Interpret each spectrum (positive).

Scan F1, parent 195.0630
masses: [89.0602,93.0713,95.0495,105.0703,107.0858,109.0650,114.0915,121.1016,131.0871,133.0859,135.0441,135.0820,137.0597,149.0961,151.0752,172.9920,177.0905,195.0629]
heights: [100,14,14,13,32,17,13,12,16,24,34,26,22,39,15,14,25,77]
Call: Ion formula C8H12NaO4+; adduct and structure open. This ion alone may not settle the call. Confidence 0.95. Observed at 1.4 min.
Assigned peaks: 89.0602: C4H9O2+ | 95.0495: C6H7O+ | 109.0650: C7H9O+ (CH3NaO3 lost) | 135.0441: C8H7O2+ (H5NaO2 lost) | 137.0597: C8H9O2+ (H3NaO2 lost) | 195.0629: C8H12NaO4+ (precursor)

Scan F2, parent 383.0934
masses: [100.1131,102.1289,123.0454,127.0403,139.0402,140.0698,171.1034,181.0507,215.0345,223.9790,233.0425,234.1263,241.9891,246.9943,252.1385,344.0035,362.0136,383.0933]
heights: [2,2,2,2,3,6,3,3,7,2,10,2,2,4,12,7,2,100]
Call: Not annotated. Observed at 1.6 min.

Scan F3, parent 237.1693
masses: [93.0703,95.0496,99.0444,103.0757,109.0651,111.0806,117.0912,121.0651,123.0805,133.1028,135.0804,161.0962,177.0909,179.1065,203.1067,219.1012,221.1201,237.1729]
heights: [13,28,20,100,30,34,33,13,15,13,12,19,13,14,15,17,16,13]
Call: Ion C11H25O5+, likely [M+H]+ of C11H24O5; structure open. Confidence 0.96. Observed at 2.1 min.
Candidates for C11H24O5 [M+H]+, with the chance of each: CC(O)COC(C)COC(C)COCCO, p=6% | COCCOCCCOCCOCCOC (in silico), p=4% | something else, p=90%
Assigned peaks: 93.0703: C7H9+ | 95.0496: C6H7O+ | 99.0444: C5H7O2+ | 103.0757: C5H11O2+ | 109.0651: C7H9O+ | 111.0806: C7H11O+ | 117.0912: C6H13O2+ | 121.0651: C8H9O+ | 123.0805: C8H11O+ | 135.0804: C9H11O+

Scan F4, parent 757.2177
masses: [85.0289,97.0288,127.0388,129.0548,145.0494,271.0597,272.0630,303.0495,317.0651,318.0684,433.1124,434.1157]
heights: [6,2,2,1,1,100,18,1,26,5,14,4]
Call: Ion formula C33H41O20+; adduct and structure open. Confidence 0.99. Observed at 2.4 min.
Assigned peaks: 85.0289: C4H5O2+ | 271.0597: C15H11O5+ | 317.0651: C16H13O7+ | 433.1124: C21H21O10+

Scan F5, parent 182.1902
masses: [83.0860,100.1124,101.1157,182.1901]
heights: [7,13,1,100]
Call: Ion formula C12H24N+; adduct and structure open. Likely class: Organonitrogen compounds. Confidence 1.00. Observed at 2.4 min.
Assigned peaks: 83.0860: C6H11+ (C6H13N lost) | 100.1124: C6H14N+ (C6H10 lost) | 182.1901: C12H24N+ (precursor)

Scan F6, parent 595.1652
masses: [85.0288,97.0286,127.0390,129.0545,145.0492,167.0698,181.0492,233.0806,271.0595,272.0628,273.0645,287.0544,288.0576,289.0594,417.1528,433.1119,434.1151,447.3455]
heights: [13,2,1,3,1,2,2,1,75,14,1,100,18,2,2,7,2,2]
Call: Ion formula C27H31O15+; adduct and structure open. Likely class: Flavonoids. Confidence 1.00. Observed at 2.6 min.
Assigned peaks: 85.0288: C4H5O2+ | 271.0595: C15H11O5+ | 287.0544: C15H11O6+ | 433.1119: C21H21O10+

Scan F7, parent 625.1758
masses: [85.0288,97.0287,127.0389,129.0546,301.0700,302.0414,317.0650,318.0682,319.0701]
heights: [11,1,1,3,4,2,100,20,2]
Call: Neutral formula C28H32O16 ([M+H]+); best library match isorhamnetin-3-O-rutinoside, SMILES COc1cc(-c2oc3cc(O)cc(O)c3c(=O)c2OC2OC(COC3OC(C)C(O)C(O)C3O)C(O)C(O)C2O)ccc1O. Alternative with the same formula: Isorhamnetin 3-O-neohesperidoside (COc1cc(-c2oc3cc(O)cc(O)c3c(=O)c2OC2OC(CO)C(O)C(O)C2OC2OC(C)C(O)C(O)C2O)ccc1O). Class: Phenylpropanoids and polyketides > Flavonoids. Observed at 2.6 min.
Assigned peaks: 85.0288: C4H5O2+ | 97.0287: C5H5O2+ | 127.0389: C6H7O3+ | 129.0546: C6H9O3+ | 317.0650: C16H13O7+

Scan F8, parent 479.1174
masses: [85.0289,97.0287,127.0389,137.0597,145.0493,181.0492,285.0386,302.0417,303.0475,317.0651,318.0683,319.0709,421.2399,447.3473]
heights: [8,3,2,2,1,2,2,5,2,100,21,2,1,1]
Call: Neutral formula C22H22O12 ([M+H]+); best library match Isorhamnetin-3-O-glucoside, SMILES COc1cc(-c2oc3cc(O)cc(O)c3c(=O)c2OC2OC(CO)C(O)C(O)C2O)ccc1O. Isomers are not excluded. Belongs to Phenylpropanoids and polyketides > Flavonoids. Observed at 2.6 min.
Assigned peaks: 85.0289: C4H5O2+ | 97.0287: C5H5O2+ | 127.0389: C6H7O3+ | 145.0493: C6H9O4+ | 285.0386: C15H9O6+ | 317.0651: C16H13O7+

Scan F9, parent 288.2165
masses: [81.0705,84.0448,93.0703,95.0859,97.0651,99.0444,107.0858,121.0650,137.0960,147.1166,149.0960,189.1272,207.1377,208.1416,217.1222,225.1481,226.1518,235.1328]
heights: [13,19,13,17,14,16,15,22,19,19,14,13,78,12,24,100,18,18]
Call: Tentative composition C15H30NO4+. Confidence 0.86. Observed at 2.8 min.
Assigned peaks: 81.0705: C6H9+ | 93.0703: C7H9+ | 95.0859: C7H11+ | 97.0651: C6H9O+ | 99.0444: C5H7O2+ | 107.0858: C8H11+ | 121.0650: C8H9O+ | 137.0960: C9H13O+ | 147.1166: C11H15+ | 149.0960: C10H13O+ | 189.1272: C13H17O+ (C2H13NO3 lost) | 207.1377: C13H19O2+ (C2H11NO2 lost) | 225.1481: C13H21O3+ (C2H9NO lost)

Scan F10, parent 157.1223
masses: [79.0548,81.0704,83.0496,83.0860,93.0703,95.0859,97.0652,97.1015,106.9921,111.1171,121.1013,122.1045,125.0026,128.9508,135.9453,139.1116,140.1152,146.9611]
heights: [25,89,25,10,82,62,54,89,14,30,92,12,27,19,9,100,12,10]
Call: Ion C9H17O2+, likely [M+H]+ of C9H16O2; structure open. Confidence 0.97. Observed at 2.9 min.
Candidates for C9H16O2 [M+H]+, with the chance of each: Delta-nonalactone, CCCCC1CCCC(=O)O1, p=31% | -Nonanolactone, CCCCCC1CCC(=O)O1, p=10% | 3-Methyl-4-octanolide, CCCCC1OC(=O)CC1C, p=3% | something else, p=56%
Assigned peaks: 79.0548: C6H7+ (C3H10O2 lost) | 81.0704: C6H9+ (C3H8O2 lost) | 83.0496: C5H7O+ (C4H10O lost) | 83.0860: C6H11+ (C3H6O2 lost) | 93.0703: C7H9+ (C2H8O2 lost) | 95.0859: C7H11+ (C2H6O2 lost) | 97.0652: C6H9O+ (C3H8O lost) | 97.1015: C7H13+ (C2H4O2 lost) | 111.1171: C8H15+ (CH2O2 lost) | 121.1013: C9H13+ (2 H2O lost) | 139.1116: C9H15O+ (H2O lost)

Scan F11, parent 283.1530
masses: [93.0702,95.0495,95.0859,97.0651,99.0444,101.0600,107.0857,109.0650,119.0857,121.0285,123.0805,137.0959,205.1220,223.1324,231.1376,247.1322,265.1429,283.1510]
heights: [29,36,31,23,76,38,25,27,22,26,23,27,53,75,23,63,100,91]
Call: Not annotated. Observed at 3.0 min.

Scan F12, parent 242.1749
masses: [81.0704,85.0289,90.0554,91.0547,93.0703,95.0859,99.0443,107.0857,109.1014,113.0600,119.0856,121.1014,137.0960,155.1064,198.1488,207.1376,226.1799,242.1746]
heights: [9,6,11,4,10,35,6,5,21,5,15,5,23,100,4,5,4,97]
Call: Ion formula C13H24NO3+; adduct and structure open. Confidence 0.99. Observed at 3.2 min.
Assigned peaks: 81.0704: C6H9+ | 85.0289: C4H5O2+ | 90.0554: C3H8NO2+ | 93.0703: C7H9+ | 95.0859: C7H11+ | 99.0443: C5H7O2+ | 107.0857: C8H11+ | 109.1014: C8H13+ | 113.0600: C6H9O2+ | 119.0856: C9H11+ | 121.1014: C9H13+ | 137.0960: C9H13O+ | 155.1064: C9H15O2+ (C4H9NO lost) | 198.1488: C11H20NO2+ (C2H4O lost) | 207.1376: C13H19O2+ (H2O + NH3 lost) | 242.1746: C13H24NO3+ (precursor)

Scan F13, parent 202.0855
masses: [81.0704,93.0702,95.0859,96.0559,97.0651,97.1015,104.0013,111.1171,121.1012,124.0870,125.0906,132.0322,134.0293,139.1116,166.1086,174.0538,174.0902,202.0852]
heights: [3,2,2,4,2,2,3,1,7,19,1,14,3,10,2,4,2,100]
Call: Best structure, with high confidence: Simazine, CCN=c1nc(Cl)[nH]c(=NCC)[nH]1 (C7H12ClN5, [M+H]+). Likely class: Triazines. Confidence 1.00. Observed at 3.2 min.
Candidates for C7H12ClN5 [M+H]+, with the chance of each: Simazine, CCN=c1nc(Cl)[nH]c(=NCC)[nH]1, p=100% | something else, p=0%
Assigned peaks: 96.0559: C4H6N3+ | 124.0870: C6H10N3+ (CH3ClN2 lost) | 132.0322: C4H7ClN3+ (C3H6N2 lost) | 166.1086: C7H12N5+ (HCl lost) | 174.0538: C5H9ClN5+ (C2H4 lost) | 202.0852: C7H13ClN5+ (precursor)

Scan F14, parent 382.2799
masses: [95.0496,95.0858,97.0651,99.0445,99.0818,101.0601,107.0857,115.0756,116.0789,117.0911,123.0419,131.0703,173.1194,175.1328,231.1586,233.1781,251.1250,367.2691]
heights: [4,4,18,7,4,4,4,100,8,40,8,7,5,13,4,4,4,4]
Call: Ion C18H40NO7+, likely [M+NH4]+ of C18H36O7; structure open. Confidence 0.94. Observed at 3.3 min.
Candidates for C18H36O7 [M+NH4]+, with the chance of each: CC(O)COC(C)COC(C)COC(C)COC(C)COCC1CO1 (in silico), p=7% | CC(O)COC(C)COCC(C)OCC(C)OCC1COC(C)(C)O1, p=4% | CC(=O)COCC(C)OCC(C)OCC(C)OCC(C)OCC(C)O (in silico), p=3% | something else, p=86%
Assigned peaks: 95.0496: C6H7O+ | 95.0858: C7H11+ | 97.0651: C6H9O+ | 99.0445: C5H7O2+ | 101.0601: C5H9O2+ | 107.0857: C8H11+ | 115.0756: C6H11O2+ | 117.0911: C6H13O2+ | 131.0703: C6H11O3+ | 175.1328: C9H19O3+

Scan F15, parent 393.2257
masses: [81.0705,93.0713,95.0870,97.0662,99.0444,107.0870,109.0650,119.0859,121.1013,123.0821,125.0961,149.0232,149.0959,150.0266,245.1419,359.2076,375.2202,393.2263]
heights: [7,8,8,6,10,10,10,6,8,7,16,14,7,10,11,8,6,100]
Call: Ion formula C22H33O6+; adduct and structure open. Confidence 0.93. Observed at 3.4 min.
Candidates for C22H32O6 [M+H]+, with the chance of each: Akaeolide, CCCC1C(=O)C2CCC3(C)CC(C)C(O3)C(O)C=C(C)C(=O)CC1OC2=O, p=14% | Mangromicin B, CCCC1C(O)=C2CCC3(C)CC(C)C(O3)C(O)C=C(C)C(=O)CC1OC2=O, p=3% | something else, p=83%
Assigned peaks: 81.0705: C6H9+ | 99.0444: C5H7O2+ | 109.0650: C7H9O+ | 119.0859: C9H11+ | 121.1013: C9H13+ | 125.0961: C8H13O+ | 149.0232: C8H5O3+ | 149.0959: C10H13O+ | 393.2263: C22H33O6+ (precursor)

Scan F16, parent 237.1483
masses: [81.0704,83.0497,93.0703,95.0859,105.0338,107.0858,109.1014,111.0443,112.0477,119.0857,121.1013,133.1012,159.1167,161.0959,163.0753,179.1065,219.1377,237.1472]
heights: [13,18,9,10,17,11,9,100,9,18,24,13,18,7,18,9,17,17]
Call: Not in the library, but it fragments like 7-methylidene-10-oxo-4-propan-2-ylundec-5-enoic acid (C=C(C=CC(CCC(=O)O)C(C)C)CCC(C)=O) offset by -16.0313 = -CH4. That gives C14H20O3 ([M+H]+). The formula is firmer than the structure. Observed at 3.6 min.
Assigned peaks: 81.0704: C6H9+ | 93.0703: C7H9+ | 95.0859: C7H11+ | 105.0338: C7H5O+ | 107.0858: C8H11+ | 109.1014: C8H13+ | 111.0443: C6H7O2+ | 119.0857: C9H11+ | 121.1013: C9H13+ | 133.1012: C10H13+ | 159.1167: C12H15+ (C2H6O3 lost) | 161.0959: C11H13O+ (C3H8O2 lost) | 163.0753: C10H11O2+ (C4H10O lost) | 179.1065: C11H15O2+ (C3H6O lost) | 219.1377: C14H19O2+ (H2O lost) | 237.1472: C14H21O3+ (precursor)

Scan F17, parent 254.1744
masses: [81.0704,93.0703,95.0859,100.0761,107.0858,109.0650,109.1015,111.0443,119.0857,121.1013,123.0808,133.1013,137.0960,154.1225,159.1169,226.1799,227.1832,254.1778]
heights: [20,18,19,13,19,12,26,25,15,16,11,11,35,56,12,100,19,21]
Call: Tentative composition C14H24NO3+. Confidence 0.77. Observed at 3.6 min.
Assigned peaks: 81.0704: C6H9+ | 93.0703: C7H9+ | 95.0859: C7H11+ | 100.0761: C5H10NO+ | 107.0858: C8H11+ | 109.0650: C7H9O+ | 109.1015: C8H13+ | 111.0443: C6H7O2+ | 119.0857: C9H11+ | 121.1013: C9H13+ | 123.0808: C8H11O+ | 133.1013: C10H13+ | 137.0960: C9H13O+ | 154.1225: C9H16NO+ | 159.1169: C12H15+ (C2H9NO3 lost) | 226.1799: C13H24NO2+ (CO lost) | 254.1778: C14H24NO3+ (precursor)

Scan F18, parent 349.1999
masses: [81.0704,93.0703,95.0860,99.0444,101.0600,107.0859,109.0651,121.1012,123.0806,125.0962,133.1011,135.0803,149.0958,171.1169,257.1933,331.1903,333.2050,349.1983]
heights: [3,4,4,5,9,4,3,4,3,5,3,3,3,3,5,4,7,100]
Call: Not annotated. Observed at 3.7 min.

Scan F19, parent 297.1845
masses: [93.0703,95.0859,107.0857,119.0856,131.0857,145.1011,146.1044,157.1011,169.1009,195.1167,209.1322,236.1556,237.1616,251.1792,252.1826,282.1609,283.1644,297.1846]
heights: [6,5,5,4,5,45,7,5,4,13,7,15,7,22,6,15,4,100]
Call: Ion formula C20H25O2+; adduct and structure open. Likely class: Prenol lipids. Confidence 1.00. Observed at 4.0 min.
Assigned peaks: 93.0703: C7H9+ | 95.0859: C7H11+ | 107.0857: C8H11+ | 119.0856: C9H11+ | 131.0857: C10H11+ | 145.1011: C11H13+ | 157.1011: C12H13+ | 169.1009: C13H13+ | 195.1167: C15H15+ | 209.1322: C16H17+ (C4H8O2 lost) | 236.1556: C18H20+• | 251.1792: C19H23+ (CH2O2 lost) | 282.1609: C19H22O2+• | 297.1846: C20H25O2+ (precursor)

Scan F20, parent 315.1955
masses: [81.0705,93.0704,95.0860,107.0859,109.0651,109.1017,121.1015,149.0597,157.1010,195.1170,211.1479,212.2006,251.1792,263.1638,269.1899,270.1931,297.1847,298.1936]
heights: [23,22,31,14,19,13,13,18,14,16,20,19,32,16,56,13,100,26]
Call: Ion formula C20H27O3+; adduct and structure open. Likely class: Prenol lipids. Confidence 1.00. Observed at 4.0 min.
Assigned peaks: 81.0705: C6H9+ | 93.0704: C7H9+ | 95.0860: C7H11+ | 107.0859: C8H11+ | 109.0651: C7H9O+ | 109.1017: C8H13+ | 121.1015: C9H13+ | 149.0597: C9H9O2+ | 157.1010: C12H13+ | 195.1170: C15H15+ | 211.1479: C16H19+ | 251.1792: C19H23+ (CH2O2 + H2O lost) | 263.1638: C16H23O3+ (C4H4 lost) | 269.1899: C19H25O+ (CH2O2 lost) | 297.1847: C20H25O2+ (H2O lost) | 298.1936: C20H26O2+•

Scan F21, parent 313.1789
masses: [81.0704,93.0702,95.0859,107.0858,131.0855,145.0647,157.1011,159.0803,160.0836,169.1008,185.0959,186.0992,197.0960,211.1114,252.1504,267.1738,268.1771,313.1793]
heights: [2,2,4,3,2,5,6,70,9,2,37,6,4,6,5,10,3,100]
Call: Ion formula C20H25O3+; adduct and structure open. Likely class: Prenol lipids. Confidence 1.00. Observed at 4.0 min.
Assigned peaks: 95.0859: C7H11+ | 107.0858: C8H11+ | 145.0647: C10H9O+ | 157.1011: C12H13+ | 159.0803: C11H11O+ | 185.0959: C13H13O+ | 197.0960: C14H13O+ | 211.1114: C15H15O+ | 267.1738: C19H23O+ (CH2O2 lost) | 313.1793: C20H25O3+ (precursor)

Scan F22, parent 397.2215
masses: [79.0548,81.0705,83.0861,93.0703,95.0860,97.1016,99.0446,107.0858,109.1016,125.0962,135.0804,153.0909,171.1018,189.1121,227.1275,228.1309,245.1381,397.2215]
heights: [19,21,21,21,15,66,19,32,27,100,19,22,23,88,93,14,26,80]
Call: Tentative composition C21H33O7+. This ion alone may not settle the call. Confidence 0.73. Observed at 4.1 min.
Assigned peaks: 79.0548: C6H7+ | 81.0705: C6H9+ | 83.0861: C6H11+ | 93.0703: C7H9+ | 95.0860: C7H11+ | 97.1016: C7H13+ | 99.0446: C5H7O2+ | 107.0858: C8H11+ | 109.1016: C8H13+ | 125.0962: C8H13O+ | 135.0804: C9H11O+ | 153.0909: C9H13O2+ | 171.1018: C9H15O3+ | 189.1121: C9H17O4+ | 227.1275: C12H19O4+ | 245.1381: C12H21O5+ | 397.2215: C21H33O7+ (precursor)

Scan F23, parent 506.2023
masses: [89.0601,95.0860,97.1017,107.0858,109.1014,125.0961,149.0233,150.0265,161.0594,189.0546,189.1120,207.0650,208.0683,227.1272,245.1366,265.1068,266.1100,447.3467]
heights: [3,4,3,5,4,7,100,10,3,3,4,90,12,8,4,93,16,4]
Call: Ion C25H32NO10+, likely [M+NH4]+ of C25H28O10; structure open. Likely class: Carboxylic acids and derivatives. Confidence 0.92. Observed at 4.2 min.
Candidates for C25H28O10 [M+NH4]+, with the chance of each: CC(O)COC(=O)c1ccc(C(=O)OCC(C)OC(=O)c2ccc(C(=O)OCC(C)O)cc2)cc1, p=6% | CC(O)COC(=O)c1ccccc1C(=O)OCC(C)OC(=O)c1ccccc1C(=O)OCC(C)O (in silico), p=4% | something else, p=90%
Assigned peaks: 95.0860: C7H11+ | 107.0858: C8H11+ | 109.1014: C8H13+ | 125.0961: C8H13O+ | 149.0233: C8H5O3+ | 189.1120: C9H17O4+ | 207.0650: C11H11O4+ | 227.1272: C12H19O4+ | 265.1068: C14H17O5+

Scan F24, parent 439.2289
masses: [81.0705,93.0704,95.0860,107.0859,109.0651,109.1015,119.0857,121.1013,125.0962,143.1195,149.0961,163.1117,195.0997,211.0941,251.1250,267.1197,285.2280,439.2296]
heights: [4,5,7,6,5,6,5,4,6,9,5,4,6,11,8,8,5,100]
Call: Ion C21H36NaO8+, likely [M+Na]+ of C21H36O8; structure open. Confidence 0.95. Observed at 4.2 min.
Assigned peaks: 81.0705: C6H9+ | 93.0704: C7H9+ | 95.0860: C7H11+ | 107.0859: C8H11+ | 109.0651: C7H9O+ | 109.1015: C8H13+ | 119.0857: C9H11+ | 121.1013: C9H13+ | 125.0962: C8H13O+ | 149.0961: C10H13O+ | 163.1117: C11H15O+ | 195.0997: C9H16NaO3+ | 211.0941: C9H16NaO4+ | 251.1250: C12H20NaO4+ | 267.1197: C12H20NaO5+ | 439.2296: C21H36NaO8+ (precursor)

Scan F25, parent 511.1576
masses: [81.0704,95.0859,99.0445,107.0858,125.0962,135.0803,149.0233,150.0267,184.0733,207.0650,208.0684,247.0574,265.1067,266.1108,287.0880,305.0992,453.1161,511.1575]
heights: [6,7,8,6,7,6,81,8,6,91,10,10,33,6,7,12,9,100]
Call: Ion C25H28NaO10+, likely [M+Na]+ of C25H28O10; structure open. Confidence 0.93. Observed at 4.3 min.
Candidates for C25H28O10 [M+Na]+, with the chance of each: CC(O)COC(=O)c1ccc(C(=O)OCC(C)OC(=O)c2ccc(C(=O)OCC(C)O)cc2)cc1, p=25% | CC(O)COC(=O)c1ccccc1C(=O)OCC(C)OC(=O)c1ccccc1C(=O)OCC(C)O (in silico), p=6% | something else, p=69%
Assigned peaks: 81.0704: C6H9+ | 95.0859: C7H11+ | 99.0445: C5H7O2+ | 107.0858: C8H11+ | 125.0962: C8H13O+ | 135.0803: C9H11O+ | 149.0233: C8H5O3+ | 207.0650: C11H11O4+ | 247.0574: C11H12NaO5+ | 265.1067: C14H17O5+ | 287.0880: C14H16NaO5+ | 305.0992: C14H18NaO6+ | 511.1575: C25H28NaO10+ (precursor)

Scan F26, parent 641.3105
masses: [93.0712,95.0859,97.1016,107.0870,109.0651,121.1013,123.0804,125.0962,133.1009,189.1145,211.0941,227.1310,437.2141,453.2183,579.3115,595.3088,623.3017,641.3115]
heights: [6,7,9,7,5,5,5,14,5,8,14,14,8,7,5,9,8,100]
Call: Ion C36H45F3N2O3P+; neutral C36H44F3N2O3P, RDBE 15; structure open. Observed at 4.5 min.
Assigned peaks: 95.0859: C7H11+ | 97.1016: C7H13+ | 121.1013: C9H13+ | 133.1009: C10H13+ | 641.3115: C36H45F3N2O3P+ (precursor)

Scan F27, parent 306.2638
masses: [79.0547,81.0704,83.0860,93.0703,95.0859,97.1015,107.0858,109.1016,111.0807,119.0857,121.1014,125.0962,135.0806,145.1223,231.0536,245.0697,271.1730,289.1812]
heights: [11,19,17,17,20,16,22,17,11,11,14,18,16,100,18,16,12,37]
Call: Ion formula C16H36NO4+; adduct and structure open. This ion alone may not settle the call. Confidence 0.93. Observed at 4.6 min.
Assigned peaks: 79.0547: C6H7+ | 81.0704: C6H9+ | 83.0860: C6H11+ | 93.0703: C7H9+ | 95.0859: C7H11+ | 97.1015: C7H13+ | 107.0858: C8H11+ | 109.1016: C8H13+ | 111.0807: C7H11O+ | 119.0857: C9H11+ | 121.1014: C9H13+ | 125.0962: C8H13O+ | 135.0806: C9H11O+ | 145.1223: C8H17O2+

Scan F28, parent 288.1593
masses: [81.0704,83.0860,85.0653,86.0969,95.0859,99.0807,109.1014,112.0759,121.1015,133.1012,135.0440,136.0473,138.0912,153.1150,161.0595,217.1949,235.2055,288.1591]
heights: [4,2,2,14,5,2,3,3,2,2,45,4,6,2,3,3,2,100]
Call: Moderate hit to Piperanine, O=C(C=CCCc1ccc2c(c1)OCO2)N1CCCCC1; C17H21NO3 as [M+H]+. The formula is firmer than the structure. Observed at 4.6 min.
Assigned peaks: 86.0969: C5H12N+ | 112.0759: C6H10NO+ | 135.0440: C8H7O2+ | 138.0912: C8H12NO+ | 161.0595: C10H9O2+ | 288.1591: C17H22NO3+ (precursor)

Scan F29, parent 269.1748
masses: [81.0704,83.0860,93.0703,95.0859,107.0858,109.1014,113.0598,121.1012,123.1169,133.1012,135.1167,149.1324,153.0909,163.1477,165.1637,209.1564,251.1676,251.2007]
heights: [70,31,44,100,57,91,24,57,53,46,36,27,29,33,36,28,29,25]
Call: Ion formula C15H25O4+; adduct and structure open. Confidence 1.00. Observed at 4.7 min.
Assigned peaks: 81.0704: C6H9+ | 83.0860: C6H11+ | 93.0703: C7H9+ | 95.0859: C7H11+ | 107.0858: C8H11+ | 109.1014: C8H13+ | 113.0598: C6H9O2+ | 121.1012: C9H13+ | 123.1169: C9H15+ | 133.1012: C10H13+ | 135.1167: C10H15+ | 149.1324: C11H17+ | 153.0909: C9H13O2+ | 163.1477: C12H19+ | 165.1637: C12H21+

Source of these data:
Listed for the study as a whole: Homo sapiens, environmental samples
Instrument: Orbitrap (Q-Exactive)
Preparation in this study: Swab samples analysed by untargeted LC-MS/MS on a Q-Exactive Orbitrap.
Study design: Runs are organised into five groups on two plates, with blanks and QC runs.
This injection: material: swab
